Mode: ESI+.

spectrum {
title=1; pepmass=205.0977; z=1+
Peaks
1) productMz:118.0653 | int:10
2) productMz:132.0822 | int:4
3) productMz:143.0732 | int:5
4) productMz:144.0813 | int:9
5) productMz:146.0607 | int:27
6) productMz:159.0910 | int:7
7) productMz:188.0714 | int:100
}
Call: C11H12N2O2, seen as [M+H]+. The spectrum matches Tryptophan, NC(Cc1c[nH]c2ccccc12)C(=O)O (MSI level 2). Alternative with the same formula: O=C(O)CNCc1c[nH]c2ccccc12. Belongs to Indoles and derivatives. Observed at 33 s.
Assigned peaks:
- m/z 188.0714 C11H10NO2+ (NH3 lost)
- m/z 146.0607 C9H8NO+ (C2H5NO lost)
- m/z 144.0813 C10H10N+ (CH3NO2 lost)
- m/z 132.0822 C9H10N+ (C2H3NO2 lost)
- m/z 118.0653 C8H8N+ (C3H5NO2 lost)

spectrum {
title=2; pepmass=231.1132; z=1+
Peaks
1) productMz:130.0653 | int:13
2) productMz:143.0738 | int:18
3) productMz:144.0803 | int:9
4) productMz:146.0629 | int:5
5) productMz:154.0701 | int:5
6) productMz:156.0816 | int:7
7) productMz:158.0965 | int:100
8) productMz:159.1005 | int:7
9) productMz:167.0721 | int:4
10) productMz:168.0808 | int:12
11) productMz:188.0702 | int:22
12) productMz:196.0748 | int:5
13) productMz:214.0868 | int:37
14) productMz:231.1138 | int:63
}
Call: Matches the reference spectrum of Tetrahydroharman-3-carboxylic acid. Formula C13H14N2O2, ion [M+H]+, structure CC1NC(C(=O)O)Cc2c1[nH]c1ccccc21. Belongs to Harmala alkaloids. Observed at 57 s.
Assigned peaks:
- m/z 231.1138 C13H15N2O2+ (precursor)
- m/z 214.0868 C13H12NO2+ (NH3 lost)
- m/z 188.0702 C11H10NO2+ (C2H5N lost)
- m/z 168.0808 C12H10N+ (CH5NO2 lost)
- m/z 158.0965 C11H12N+ (C2H3NO2 lost)
- m/z 156.0816 C11H10N+ (C2H5NO2 lost)
- m/z 144.0803 C10H10N+ (C3H5NO2 lost)
- m/z 143.0738 C10H9N+•
- m/z 130.0653 C9H8N+ indolylmethyl (quinolinium)

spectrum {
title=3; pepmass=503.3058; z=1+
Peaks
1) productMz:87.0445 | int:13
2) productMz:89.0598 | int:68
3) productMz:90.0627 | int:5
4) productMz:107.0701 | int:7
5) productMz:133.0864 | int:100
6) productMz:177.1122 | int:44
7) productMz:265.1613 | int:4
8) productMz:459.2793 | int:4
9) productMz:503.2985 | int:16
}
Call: Best structure, with high confidence: undecaethylene glycol, OCCOCCOCCOCCOCCOCCOCCOCCOCCOCCOCCO (C22H46O12, [M+H]+). Class: Organooxygen compounds. Confidence 0.93. Observed at 66 s.
Candidates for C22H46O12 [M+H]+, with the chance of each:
- undecaethylene glycol, OCCOCCOCCOCCOCCOCCOCCOCCOCCOCCOCCO (0.93)
- other (0.07)
Assigned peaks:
- m/z 177.1122 C8H17O4+
- m/z 133.0864 C6H13O3+
- m/z 107.0701 C4H11O3+
- m/z 89.0598 C4H9O2+
- m/z 87.0445 C4H7O2+

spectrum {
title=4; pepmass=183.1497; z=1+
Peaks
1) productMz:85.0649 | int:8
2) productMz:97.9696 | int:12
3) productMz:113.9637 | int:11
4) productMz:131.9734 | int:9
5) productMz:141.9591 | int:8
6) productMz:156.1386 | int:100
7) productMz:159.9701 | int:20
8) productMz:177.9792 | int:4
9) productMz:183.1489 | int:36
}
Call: Ion C10H19N2O+, likely [M+H]+ of C10H18N2O; structure open. Confidence 0.92. Observed at 81 s.
Assigned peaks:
- m/z 183.1489 C10H19N2O+ (precursor)
- m/z 156.1386 C9H18NO+ (HCN lost)
- m/z 85.0649 C5H9O+ (C5H10N2 lost)

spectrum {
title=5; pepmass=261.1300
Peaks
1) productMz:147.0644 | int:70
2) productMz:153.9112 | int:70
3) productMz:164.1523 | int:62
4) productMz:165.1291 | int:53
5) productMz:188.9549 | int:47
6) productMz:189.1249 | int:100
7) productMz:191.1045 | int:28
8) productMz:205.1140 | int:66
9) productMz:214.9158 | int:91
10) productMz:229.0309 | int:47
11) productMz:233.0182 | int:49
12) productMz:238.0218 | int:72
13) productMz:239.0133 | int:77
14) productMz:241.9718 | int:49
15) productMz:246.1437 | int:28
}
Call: No confident match or formula. Observed at 109 s.

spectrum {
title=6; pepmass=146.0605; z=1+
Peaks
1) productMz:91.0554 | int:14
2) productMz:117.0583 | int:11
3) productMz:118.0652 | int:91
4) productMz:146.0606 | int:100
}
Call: The ion is C9H8NO+. Confidence 1.00. Observed at 150 s.
Assigned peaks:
- m/z 146.0606 C9H8NO+ (precursor)
- m/z 118.0652 C8H8N+ (CO lost)
- m/z 117.0583 C8H7N+•
- m/z 91.0554 C7H7+ (C2HNO lost)

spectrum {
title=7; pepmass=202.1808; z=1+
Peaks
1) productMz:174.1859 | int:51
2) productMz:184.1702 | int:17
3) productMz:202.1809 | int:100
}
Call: Ion C11H24NO2+, likely [M+H]+ of C11H23NO2; structure open. Confidence 0.96. Observed at 186 s.
Candidates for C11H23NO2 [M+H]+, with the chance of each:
- CCCCCCCCN(C=O)CCO (in silico) (0.18)
- other (0.82)
Assigned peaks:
- m/z 202.1809 C11H24NO2+ (precursor)
- m/z 184.1702 C11H22NO+ (H2O lost)
- m/z 174.1859 C10H24NO+ (CO lost)

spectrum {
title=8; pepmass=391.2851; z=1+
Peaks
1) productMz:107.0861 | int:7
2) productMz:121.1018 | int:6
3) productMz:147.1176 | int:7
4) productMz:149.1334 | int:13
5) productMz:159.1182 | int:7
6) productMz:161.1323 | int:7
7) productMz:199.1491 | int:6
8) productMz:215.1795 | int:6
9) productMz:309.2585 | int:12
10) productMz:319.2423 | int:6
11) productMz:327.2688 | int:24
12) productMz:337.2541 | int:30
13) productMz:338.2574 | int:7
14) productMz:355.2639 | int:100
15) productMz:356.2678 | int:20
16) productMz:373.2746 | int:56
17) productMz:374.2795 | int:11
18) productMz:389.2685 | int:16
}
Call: The ion is C24H39O4+. Class: Steroids and steroid derivatives. Confidence 1.00. Observed at 210 s.
Assigned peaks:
- m/z 373.2746 C24H37O3+ (H2O lost)
- m/z 355.2639 C24H35O2+ (2 H2O lost)
- m/z 337.2541 C24H33O+ (3 H2O lost)
- m/z 327.2688 C23H35O+ (CH2O2 + H2O lost)
- m/z 319.2423 C24H31+ (H8O4 lost)
- m/z 309.2585 C23H33+ (CH6O4 lost)
- m/z 215.1795 C16H23+ (C8H16O4 lost)
- m/z 199.1491 C15H19+ (C9H20O4 lost)
- m/z 161.1323 C12H17+
- m/z 159.1182 C12H15+
- m/z 149.1334 C11H17+
- m/z 147.1176 C11H15+
- m/z 121.1018 C9H13+
- m/z 107.0861 C8H11+

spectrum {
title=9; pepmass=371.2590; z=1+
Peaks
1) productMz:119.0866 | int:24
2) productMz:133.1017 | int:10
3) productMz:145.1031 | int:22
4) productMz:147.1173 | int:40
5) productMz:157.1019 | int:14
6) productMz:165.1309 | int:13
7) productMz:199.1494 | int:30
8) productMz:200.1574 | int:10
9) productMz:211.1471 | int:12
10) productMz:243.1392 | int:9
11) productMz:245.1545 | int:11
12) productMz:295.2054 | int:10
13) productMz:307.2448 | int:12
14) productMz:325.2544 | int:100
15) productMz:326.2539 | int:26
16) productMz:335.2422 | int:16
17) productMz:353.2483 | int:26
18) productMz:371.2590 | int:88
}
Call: The ion is C24H35O3+. Class: Steroids and steroid derivatives. Confidence 1.00. Observed at 216 s.
Assigned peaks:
- m/z 371.2590 C24H35O3+ (precursor)
- m/z 353.2483 C24H33O2+ (H2O lost)
- m/z 325.2544 C23H33O+ (CH2O2 lost)
- m/z 295.2054 C21H27O+ (C3H8O2 lost)
- m/z 245.1545 C16H21O2+ (C8H14O lost)
- m/z 243.1392 C16H19O2+ (C8H16O lost)
- m/z 199.1494 C15H19+ (C9H16O3 lost)
- m/z 157.1019 C12H13+
- m/z 147.1173 C11H15+
- m/z 133.1017 C10H13+
- m/z 119.0866 C9H11+

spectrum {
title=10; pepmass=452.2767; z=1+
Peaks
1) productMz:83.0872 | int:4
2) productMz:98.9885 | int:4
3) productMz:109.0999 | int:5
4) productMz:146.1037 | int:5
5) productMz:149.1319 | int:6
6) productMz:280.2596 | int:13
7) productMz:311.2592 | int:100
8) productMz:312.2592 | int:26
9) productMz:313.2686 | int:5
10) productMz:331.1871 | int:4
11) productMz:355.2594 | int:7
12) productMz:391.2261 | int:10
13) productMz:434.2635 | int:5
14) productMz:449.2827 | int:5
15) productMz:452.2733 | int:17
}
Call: [M+H]+ of LPE 16:1, C21H42NO7P (rule-based lipid annotation). Observed at 232 s.
Assigned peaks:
- m/z 452.2733 C21H43NO7P+ (precursor)
- m/z 391.2261 C19H36O6P+ (C2H7NO lost)
- m/z 311.2592 C19H35O3+ (C2H8NO4P lost)

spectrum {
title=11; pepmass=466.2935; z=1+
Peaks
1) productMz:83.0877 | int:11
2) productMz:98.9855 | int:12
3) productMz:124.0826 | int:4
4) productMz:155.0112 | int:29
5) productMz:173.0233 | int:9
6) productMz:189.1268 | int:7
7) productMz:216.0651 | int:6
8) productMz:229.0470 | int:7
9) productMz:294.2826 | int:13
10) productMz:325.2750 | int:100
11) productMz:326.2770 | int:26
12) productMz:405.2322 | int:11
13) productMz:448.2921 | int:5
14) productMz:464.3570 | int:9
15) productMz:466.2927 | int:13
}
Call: Lipid: LPE 17:1 (C22H44NO7P, [M+H]+). Observed at 248 s.
Assigned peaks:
- m/z 466.2927 C22H45NO7P+ (precursor)
- m/z 325.2750 C20H37O3+ (C2H8NO4P lost)
- m/z 229.0470 C6H14O7P+
- m/z 155.0112 C3H8O5P+
- m/z 98.9855 H4O4P+

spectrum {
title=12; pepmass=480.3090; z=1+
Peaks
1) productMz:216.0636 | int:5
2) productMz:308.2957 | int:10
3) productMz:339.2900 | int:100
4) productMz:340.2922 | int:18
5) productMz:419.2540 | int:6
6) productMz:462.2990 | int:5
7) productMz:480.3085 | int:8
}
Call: Lipid: LPE 18:1 (C23H46NO7P, [M+H]+). Observed at 261 s.
Assigned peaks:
- m/z 480.3085 C23H47NO7P+ (precursor)
- m/z 462.2990 C23H45NO6P+ (H2O lost)
- m/z 339.2900 C21H39O3+ (C2H8NO4P lost)
- m/z 308.2957 C20H38NO+ (C3H9O6P lost)
- m/z 216.0636 C5H15NO6P+

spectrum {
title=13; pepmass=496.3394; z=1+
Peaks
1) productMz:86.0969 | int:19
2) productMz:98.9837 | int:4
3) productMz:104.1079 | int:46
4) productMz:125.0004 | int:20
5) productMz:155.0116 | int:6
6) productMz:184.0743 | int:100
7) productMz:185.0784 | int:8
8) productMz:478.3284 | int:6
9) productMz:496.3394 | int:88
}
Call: LPC 16:0, C24H50NO7P, [M+H]+; lysophosphatidylcholine by its class-specific fragments. Observed at 263 s.
Assigned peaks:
- m/z 496.3394 C24H51NO7P+ (precursor)
- m/z 184.0743 C5H15NO4P+
- m/z 155.0116 C3H8O5P+
- m/z 125.0004 C2H6O4P+
- m/z 104.1079 C5H14NO+
- m/z 98.9837 H4O4P+
- m/z 86.0969 C5H12N+

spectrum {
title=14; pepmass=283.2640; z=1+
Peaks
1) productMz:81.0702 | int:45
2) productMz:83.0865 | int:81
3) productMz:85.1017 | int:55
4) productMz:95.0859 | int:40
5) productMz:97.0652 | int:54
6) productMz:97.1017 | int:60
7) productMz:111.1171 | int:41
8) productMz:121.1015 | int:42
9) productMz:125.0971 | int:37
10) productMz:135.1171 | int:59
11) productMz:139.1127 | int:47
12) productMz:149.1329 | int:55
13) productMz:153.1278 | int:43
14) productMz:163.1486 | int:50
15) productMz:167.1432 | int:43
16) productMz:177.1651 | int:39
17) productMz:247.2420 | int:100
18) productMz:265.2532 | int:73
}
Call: The ion is C18H35O2+. Confidence 1.00. Observed at 298 s.
Assigned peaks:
- m/z 265.2532 C18H33O+ (H2O lost)
- m/z 247.2420 C18H31+ (2 H2O lost)
- m/z 167.1432 C11H19O+ (C7H16O lost)
- m/z 153.1278 C10H17O+ (C8H18O lost)
- m/z 149.1329 C11H17+ (C7H18O2 lost)
- m/z 139.1127 C9H15O+ (C9H20O lost)
- m/z 135.1171 C10H15+ (C8H20O2 lost)
- m/z 125.0971 C8H13O+ (C10H22O lost)
- m/z 121.1015 C9H13+ (C9H22O2 lost)
- m/z 111.1171 C8H15+ (C10H20O2 lost)
- m/z 97.1017 C7H13+ (C11H22O2 lost)
- m/z 97.0652 C6H9O+ (C12H26O lost)
- m/z 95.0859 C7H11+ (C11H24O2 lost)
- m/z 85.1017 C6H13+ (C12H22O2 lost)
- m/z 83.0865 C6H11+
- m/z 81.0702 C6H9+

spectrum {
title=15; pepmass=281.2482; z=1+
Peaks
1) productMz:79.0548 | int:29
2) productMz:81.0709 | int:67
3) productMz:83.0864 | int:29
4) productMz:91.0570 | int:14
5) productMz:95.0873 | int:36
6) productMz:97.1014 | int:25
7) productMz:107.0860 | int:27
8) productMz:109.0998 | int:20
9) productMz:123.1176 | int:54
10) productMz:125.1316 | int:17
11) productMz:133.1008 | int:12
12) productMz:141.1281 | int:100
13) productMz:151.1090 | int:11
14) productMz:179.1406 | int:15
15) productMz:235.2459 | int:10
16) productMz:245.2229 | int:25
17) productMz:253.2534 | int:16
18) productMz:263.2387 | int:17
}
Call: The ion is C18H33O2+. Confidence 1.00. Observed at 312 s.
Assigned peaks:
- m/z 263.2387 C18H31O+ (H2O lost)
- m/z 253.2534 C17H33O+ (CO lost)
- m/z 141.1281 C9H17O+ (C9H16O lost)
- m/z 133.1008 C10H13+ (C8H20O2 lost)
- m/z 123.1176 C9H15+ (C9H18O2 lost)
- m/z 107.0860 C8H11+ (C10H22O2 lost)
- m/z 97.1014 C7H13+ (C11H20O2 lost)
- m/z 83.0864 C6H11+ (C12H22O2 lost)
- m/z 81.0709 C6H9+
- m/z 79.0548 C6H7+

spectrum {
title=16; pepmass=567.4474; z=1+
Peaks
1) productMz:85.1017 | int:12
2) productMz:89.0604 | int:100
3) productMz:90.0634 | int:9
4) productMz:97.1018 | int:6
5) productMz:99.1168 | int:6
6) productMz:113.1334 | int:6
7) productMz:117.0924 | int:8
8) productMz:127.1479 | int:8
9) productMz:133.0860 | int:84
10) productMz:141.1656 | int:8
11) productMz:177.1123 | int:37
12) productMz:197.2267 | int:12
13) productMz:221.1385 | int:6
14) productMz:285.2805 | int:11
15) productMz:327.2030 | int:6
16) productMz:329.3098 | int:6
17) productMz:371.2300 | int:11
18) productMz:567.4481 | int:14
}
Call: Ion C30H63O9+, likely [M+H]+ of C30H62O9; structure open. Class: Organooxygen compounds. Confidence 0.94. Observed at 319 s.
Candidates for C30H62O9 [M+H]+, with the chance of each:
- CCCCCCCCCCCCCCOCCOCCOCCOCCOCCOCCOCCOCCO (0.49)
- other (0.51)
Assigned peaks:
- m/z 567.4481 C30H63O9+ (precursor)
- m/z 371.2300 C16H35O9+ (C14H28 lost)
- m/z 327.2030 C14H31O8+
- m/z 285.2805 C18H37O2+
- m/z 221.1385 C10H21O5+
- m/z 197.2267 C14H29+
- m/z 177.1123 C8H17O4+
- m/z 133.0860 C6H13O3+
- m/z 127.1479 C9H19+
- m/z 117.0924 C6H13O2+
- m/z 113.1334 C8H17+
- m/z 99.1168 C7H15+
- m/z 97.1018 C7H13+
- m/z 89.0604 C4H9O2+
- m/z 85.1017 C6H13+

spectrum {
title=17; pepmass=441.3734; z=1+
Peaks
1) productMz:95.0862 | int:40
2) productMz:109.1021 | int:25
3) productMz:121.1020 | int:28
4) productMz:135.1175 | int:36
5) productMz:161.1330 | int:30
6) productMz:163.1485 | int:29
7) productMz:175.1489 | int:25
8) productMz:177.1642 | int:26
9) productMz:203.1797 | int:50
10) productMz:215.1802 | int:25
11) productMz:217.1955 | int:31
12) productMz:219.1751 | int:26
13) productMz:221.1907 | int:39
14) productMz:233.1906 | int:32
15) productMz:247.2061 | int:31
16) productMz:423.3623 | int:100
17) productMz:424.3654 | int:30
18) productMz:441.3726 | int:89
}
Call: The ion is C30H49O2+. Class: Prenol lipids. Confidence 1.00. Observed at 322 s.
Assigned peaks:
- m/z 441.3726 C30H49O2+ (precursor)
- m/z 423.3623 C30H47O+ (H2O lost)
- m/z 247.2061 C17H27O+ (C13H22O lost)
- m/z 233.1906 C16H25O+
- m/z 221.1907 C15H25O+
- m/z 219.1751 C15H23O+
- m/z 217.1955 C16H25+
- m/z 215.1802 C16H23+
- m/z 203.1797 C15H23+
- m/z 177.1642 C13H21+
- m/z 175.1489 C13H19+
- m/z 163.1485 C12H19+
- m/z 161.1330 C12H17+
- m/z 135.1175 C10H15+
- m/z 121.1020 C9H13+
- m/z 109.1021 C8H13+
- m/z 95.0862 C7H11+

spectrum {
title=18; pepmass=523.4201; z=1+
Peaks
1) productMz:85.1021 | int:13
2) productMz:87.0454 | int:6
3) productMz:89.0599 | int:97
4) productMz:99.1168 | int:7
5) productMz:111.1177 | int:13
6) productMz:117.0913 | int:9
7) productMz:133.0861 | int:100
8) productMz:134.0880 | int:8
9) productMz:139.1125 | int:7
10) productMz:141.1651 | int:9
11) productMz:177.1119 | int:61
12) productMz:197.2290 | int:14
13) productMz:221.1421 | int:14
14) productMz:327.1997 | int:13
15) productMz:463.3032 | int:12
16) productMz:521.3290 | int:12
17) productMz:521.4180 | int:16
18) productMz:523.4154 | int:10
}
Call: Ion C28H59O8+, likely [M+H]+ of C28H58O8; structure open. Class: Organooxygen compounds. Confidence 0.90. Observed at 324 s.
Candidates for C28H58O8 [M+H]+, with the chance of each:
- CCCCCCCCCCCCCCOCCOCCOCCOCCOCCOCCOCCO (0.45)
- other (0.55)
Assigned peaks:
- m/z 141.1651 C10H21+
- m/z 139.1125 C9H15O+
- m/z 117.0913 C6H13O2+
- m/z 111.1177 C8H15+
- m/z 99.1168 C7H15+
- m/z 85.1021 C6H13+

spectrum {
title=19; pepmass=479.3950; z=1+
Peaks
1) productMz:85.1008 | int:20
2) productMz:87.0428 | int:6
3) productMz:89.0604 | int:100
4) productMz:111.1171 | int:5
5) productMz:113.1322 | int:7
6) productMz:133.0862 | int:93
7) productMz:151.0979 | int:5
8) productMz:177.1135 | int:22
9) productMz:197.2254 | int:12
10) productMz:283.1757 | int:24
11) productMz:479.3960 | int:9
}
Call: Ion C26H55O7+, likely [M+H]+ of C26H54O7; structure open. Class: Organooxygen compounds. Confidence 0.95. Observed at 328 s.
Candidates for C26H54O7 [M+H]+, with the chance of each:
- 3,6,9,12,15,18-Hexaoxadotriacontan-1-ol, CCCCCCCCCCCCCCOCCOCCOCCOCCOCCOCCO (0.47)
- other (0.53)
Assigned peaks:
- m/z 479.3960 C26H55O7+ (precursor)
- m/z 283.1757 C12H27O7+ (C14H28 lost)
- m/z 151.0979 C6H15O4+
- m/z 113.1322 C8H17+
- m/z 111.1171 C8H15+
- m/z 85.1008 C6H13+

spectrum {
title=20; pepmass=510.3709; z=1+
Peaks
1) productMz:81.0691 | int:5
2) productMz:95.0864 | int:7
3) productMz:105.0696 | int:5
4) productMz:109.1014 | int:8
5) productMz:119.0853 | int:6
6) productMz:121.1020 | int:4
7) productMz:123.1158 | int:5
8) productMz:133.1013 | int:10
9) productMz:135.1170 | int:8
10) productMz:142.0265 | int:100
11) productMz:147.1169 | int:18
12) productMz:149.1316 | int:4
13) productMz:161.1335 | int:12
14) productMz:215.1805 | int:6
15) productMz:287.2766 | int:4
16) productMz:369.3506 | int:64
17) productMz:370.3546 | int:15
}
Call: [M+H]+ of C29H52NO4P; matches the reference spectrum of CC(C)CCCC(C)C1CCC2C3CC=C4CC(OP(=O)(O)OCCN)CCC4(C)C3CCC12C. Observed at 364 s.
Assigned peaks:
- m/z 215.1805 C16H23+
- m/z 161.1335 C12H17+
- m/z 147.1169 C11H15+
- m/z 142.0265 C2H9NO4P+
- m/z 135.1170 C10H15+
- m/z 133.1013 C10H13+
- m/z 121.1020 C9H13+
- m/z 119.0853 C9H11+
- m/z 109.1014 C8H13+
- m/z 105.0696 C8H9+
- m/z 95.0864 C7H11+

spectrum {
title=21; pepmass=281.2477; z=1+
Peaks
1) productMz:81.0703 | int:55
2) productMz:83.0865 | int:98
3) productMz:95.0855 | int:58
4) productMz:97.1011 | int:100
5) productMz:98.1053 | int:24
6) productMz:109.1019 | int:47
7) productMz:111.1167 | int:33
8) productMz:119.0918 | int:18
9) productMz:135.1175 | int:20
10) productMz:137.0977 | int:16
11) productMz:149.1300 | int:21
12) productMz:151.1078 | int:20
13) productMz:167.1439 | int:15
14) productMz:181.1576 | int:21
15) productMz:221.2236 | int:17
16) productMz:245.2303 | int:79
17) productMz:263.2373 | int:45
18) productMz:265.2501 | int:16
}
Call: The ion is C18H33O2+. Confidence 1.00. Observed at 364 s.
Assigned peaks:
- m/z 263.2373 C18H31O+ (H2O lost)
- m/z 167.1439 C11H19O+ (C7H14O lost)
- m/z 135.1175 C10H15+ (C8H18O2 lost)
- m/z 111.1167 C8H15+ (C10H18O2 lost)
- m/z 109.1019 C8H13+ (C10H20O2 lost)
- m/z 97.1011 C7H13+ (C11H20O2 lost)
- m/z 95.0855 C7H11+ (C11H22O2 lost)
- m/z 83.0865 C6H11+ (C12H22O2 lost)
- m/z 81.0703 C6H9+

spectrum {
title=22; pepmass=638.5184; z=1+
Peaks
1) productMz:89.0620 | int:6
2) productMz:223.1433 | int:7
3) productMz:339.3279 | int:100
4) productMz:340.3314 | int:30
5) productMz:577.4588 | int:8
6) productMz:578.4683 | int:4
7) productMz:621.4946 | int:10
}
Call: Ion C34H72NO9+, likely [M+NH4]+ of C34H68O9; structure open. Confidence 0.94. Observed at 425 s.
Candidates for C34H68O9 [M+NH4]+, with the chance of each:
- CCCCCCCCCCCCCCCCCCCC(=O)OCCOCCOCCOCCOCCOCCOCCO (in silico) (0.18)
- CCCCCCCCC=CCCCCCCCCOCCOCCOCCOCCOCCOCCOCCOCCO (0.07)
- other (0.75)
Assigned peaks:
- m/z 621.4946 C34H69O9+ (NH3 lost)
- m/z 339.3279 C22H43O2+

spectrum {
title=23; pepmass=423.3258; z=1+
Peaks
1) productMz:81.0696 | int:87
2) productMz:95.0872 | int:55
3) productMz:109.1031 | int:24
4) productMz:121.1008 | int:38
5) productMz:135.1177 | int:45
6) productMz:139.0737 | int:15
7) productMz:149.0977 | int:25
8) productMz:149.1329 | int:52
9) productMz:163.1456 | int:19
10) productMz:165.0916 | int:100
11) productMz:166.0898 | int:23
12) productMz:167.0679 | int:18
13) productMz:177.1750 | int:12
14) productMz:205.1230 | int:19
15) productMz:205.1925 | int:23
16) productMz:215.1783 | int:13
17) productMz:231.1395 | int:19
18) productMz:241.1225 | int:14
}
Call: The ion is C29H43O2+. Class: Prenol lipids. Confidence 0.97. Observed at 426 s.
Candidates, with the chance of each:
- Vatiquinone, CC(C)=CCCC(C)=CCCC(C)=CCCC(C)(O)CCC1=C(C)C(=O)C(C)=C(C)C1=O as [M+H-H2O]+ (0.30)
- CC(C)=CCCC(C)=CCCC(C)=CCCC(C)=CCC1=C(C)C(C)=C(C)C(=O)C1=O as [M+H]+ (0.06)
- other (0.64)
Assigned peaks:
- m/z 241.1225 C16H17O2+ (C13H26 lost)
- m/z 231.1395 C15H19O2+ (C14H24 lost)
- m/z 205.1230 C13H17O2+
- m/z 165.0916 C10H13O2+
- m/z 149.1329 C11H17+
- m/z 135.1177 C10H15+
- m/z 121.1008 C9H13+
- m/z 81.0696 C6H9+

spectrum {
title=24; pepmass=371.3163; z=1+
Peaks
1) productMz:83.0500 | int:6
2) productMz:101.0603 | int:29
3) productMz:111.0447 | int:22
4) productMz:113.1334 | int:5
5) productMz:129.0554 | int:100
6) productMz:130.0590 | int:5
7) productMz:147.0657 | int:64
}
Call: [M+H]+ of Di(2-ethylhexyl) adipate (C22H42O4); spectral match. CCCCC(CC)COC(=O)CCCCC(=O)OCC(CC)CCCC. Belongs to Fatty Acyls. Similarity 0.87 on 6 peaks. Observed at 432 s.
Assigned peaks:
- m/z 147.0657 C6H11O4+
- m/z 129.0554 C6H9O3+
- m/z 111.0447 C6H7O2+
- m/z 101.0603 C5H9O2+

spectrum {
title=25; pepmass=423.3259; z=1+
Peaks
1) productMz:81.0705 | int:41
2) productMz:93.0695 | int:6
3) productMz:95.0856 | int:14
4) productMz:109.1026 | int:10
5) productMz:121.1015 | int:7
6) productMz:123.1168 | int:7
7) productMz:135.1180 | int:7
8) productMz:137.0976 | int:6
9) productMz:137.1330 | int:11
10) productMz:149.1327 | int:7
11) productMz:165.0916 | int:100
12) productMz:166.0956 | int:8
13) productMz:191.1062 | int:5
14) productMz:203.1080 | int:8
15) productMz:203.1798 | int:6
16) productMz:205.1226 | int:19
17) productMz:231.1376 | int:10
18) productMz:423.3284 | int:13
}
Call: The ion is C29H43O2+. Class: Prenol lipids. Confidence 1.00. Observed at 477 s.
Candidates, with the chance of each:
- Vatiquinone, CC(C)=CCCC(C)=CCCC(C)=CCCC(C)(O)CCC1=C(C)C(=O)C(C)=C(C)C1=O as [M+H-H2O]+ (0.30)
- CC(C)=CCCC(C)=CC=CC(C)=CCCC1(C)CCc2c(C)c(O)c(C)c(C)c2O1 as [M+H]+ (0.10)
- other (0.60)
Assigned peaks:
- m/z 423.3284 C29H43O2+ (precursor)
- m/z 205.1226 C13H17O2+
- m/z 203.1798 C15H23+
- m/z 203.1080 C13H15O2+
- m/z 165.0916 C10H13O2+
- m/z 149.1327 C11H17+
- m/z 137.1330 C10H17+
- m/z 135.1180 C10H15+
- m/z 123.1168 C9H15+
- m/z 121.1015 C9H13+
- m/z 95.0856 C7H11+
- m/z 93.0695 C7H9+
- m/z 81.0705 C6H9+

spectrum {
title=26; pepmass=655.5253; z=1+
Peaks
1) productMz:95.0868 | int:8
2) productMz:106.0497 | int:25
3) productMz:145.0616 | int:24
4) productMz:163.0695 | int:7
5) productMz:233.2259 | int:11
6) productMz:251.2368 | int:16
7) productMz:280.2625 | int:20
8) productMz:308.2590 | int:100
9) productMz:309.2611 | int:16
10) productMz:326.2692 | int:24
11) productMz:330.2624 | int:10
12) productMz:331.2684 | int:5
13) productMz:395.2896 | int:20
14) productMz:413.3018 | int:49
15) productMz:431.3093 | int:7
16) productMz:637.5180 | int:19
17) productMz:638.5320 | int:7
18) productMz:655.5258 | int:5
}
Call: Ion C37H71N2O7+, likely [M+H]+ of C37H70N2O7; structure open. Class: Carboxylic acids and derivatives. Confidence 0.97. Observed at 478 s.
Candidates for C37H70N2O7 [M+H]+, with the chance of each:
- CC(C)CCCCCCCCCCCC(=O)OC(CCCCCCCCCCCC(C)C)CC(=O)NCC(=O)NC(CO)C(=O)O (0.49)
- NAGlySer 15:0/17:0, CCCCCCCCCCCCCCC(=O)OC(CCCCCCCC)CCCCCCCC(=O)NCC(=O)NC(CO)C(=O)O (0.05)
- other (0.46)
Assigned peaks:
- m/z 655.5258 C37H71N2O7+ (precursor)
- m/z 637.5180 C37H69N2O6+ (H2O lost)
- m/z 413.3018 C22H41N2O5+
- m/z 326.2692 C19H36NO3+
- m/z 308.2590 C19H34NO2+
- m/z 251.2368 C17H31O+
- m/z 145.0616 C5H9N2O3+
- m/z 106.0497 C3H8NO3+
- m/z 95.0868 C7H11+

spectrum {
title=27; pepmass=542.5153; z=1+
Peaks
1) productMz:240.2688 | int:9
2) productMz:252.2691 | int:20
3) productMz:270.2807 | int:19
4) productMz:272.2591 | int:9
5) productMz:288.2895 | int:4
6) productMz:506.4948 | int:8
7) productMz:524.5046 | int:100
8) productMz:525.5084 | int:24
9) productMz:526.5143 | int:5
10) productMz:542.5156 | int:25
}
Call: Ion C33H68NO4+, likely [M+H]+ of C33H67NO4; structure open. Class: Sphingolipids. Confidence 1.00. Observed at 497 s.
Assigned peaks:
- m/z 542.5156 C33H68NO4+ (precursor)
- m/z 524.5046 C33H66NO3+ (H2O lost)
- m/z 506.4948 C33H64NO2+ (2 H2O lost)
- m/z 288.2895 C17H38NO2+
- m/z 272.2591 C16H34NO2+
- m/z 270.2807 C17H36NO+
- m/z 252.2691 C17H34N+
- m/z 240.2688 C16H34N+

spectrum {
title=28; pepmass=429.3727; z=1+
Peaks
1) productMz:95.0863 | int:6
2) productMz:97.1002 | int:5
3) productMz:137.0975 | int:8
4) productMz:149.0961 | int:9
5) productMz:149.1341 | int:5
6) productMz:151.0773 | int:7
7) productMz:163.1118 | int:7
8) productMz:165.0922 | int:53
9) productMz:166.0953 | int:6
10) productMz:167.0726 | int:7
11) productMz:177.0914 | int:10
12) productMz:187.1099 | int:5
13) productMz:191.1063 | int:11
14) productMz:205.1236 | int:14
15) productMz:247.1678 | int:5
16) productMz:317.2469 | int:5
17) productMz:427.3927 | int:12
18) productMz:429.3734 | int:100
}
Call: The ion is C29H49O2+. Confidence 0.98. Observed at 497 s.
Assigned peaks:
- m/z 429.3734 C29H49O2+ (precursor)
- m/z 205.1236 C13H17O2+
- m/z 191.1063 C12H15O2+
- m/z 177.0914 C11H13O2+
- m/z 165.0922 C10H13O2+
- m/z 163.1118 C11H15O+
- m/z 149.0961 C10H13O+
- m/z 137.0975 C9H13O+
- m/z 95.0863 C7H11+

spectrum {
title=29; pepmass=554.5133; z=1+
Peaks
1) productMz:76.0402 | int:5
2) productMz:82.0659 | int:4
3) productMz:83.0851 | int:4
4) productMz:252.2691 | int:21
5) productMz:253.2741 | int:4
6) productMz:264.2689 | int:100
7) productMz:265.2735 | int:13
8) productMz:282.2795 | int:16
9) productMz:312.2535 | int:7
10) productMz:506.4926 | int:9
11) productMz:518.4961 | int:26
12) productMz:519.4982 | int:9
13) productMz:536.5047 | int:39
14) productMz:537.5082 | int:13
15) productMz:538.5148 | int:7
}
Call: Ion C34H68NO4+, likely [M+H]+ of C34H67NO4; structure open. Class: Organooxygen compounds. Confidence 0.98. Observed at 502 s.
Assigned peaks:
- m/z 536.5047 C34H66NO3+ (H2O lost)
- m/z 518.4961 C34H64NO2+ (2 H2O lost)
- m/z 312.2535 C18H34NO3+
- m/z 282.2795 C18H36NO+
- m/z 264.2689 C18H34N+
- m/z 252.2691 C17H34N+
- m/z 83.0851 C6H11+
- m/z 82.0659 C5H8N+
- m/z 76.0402 C2H6NO2+

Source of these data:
Organism: Homo sapiens
Instrument: maXis
Extract: 90% ethanol
Material: feces (swab extract)
Dataset: AMG 500 09202016
Tags: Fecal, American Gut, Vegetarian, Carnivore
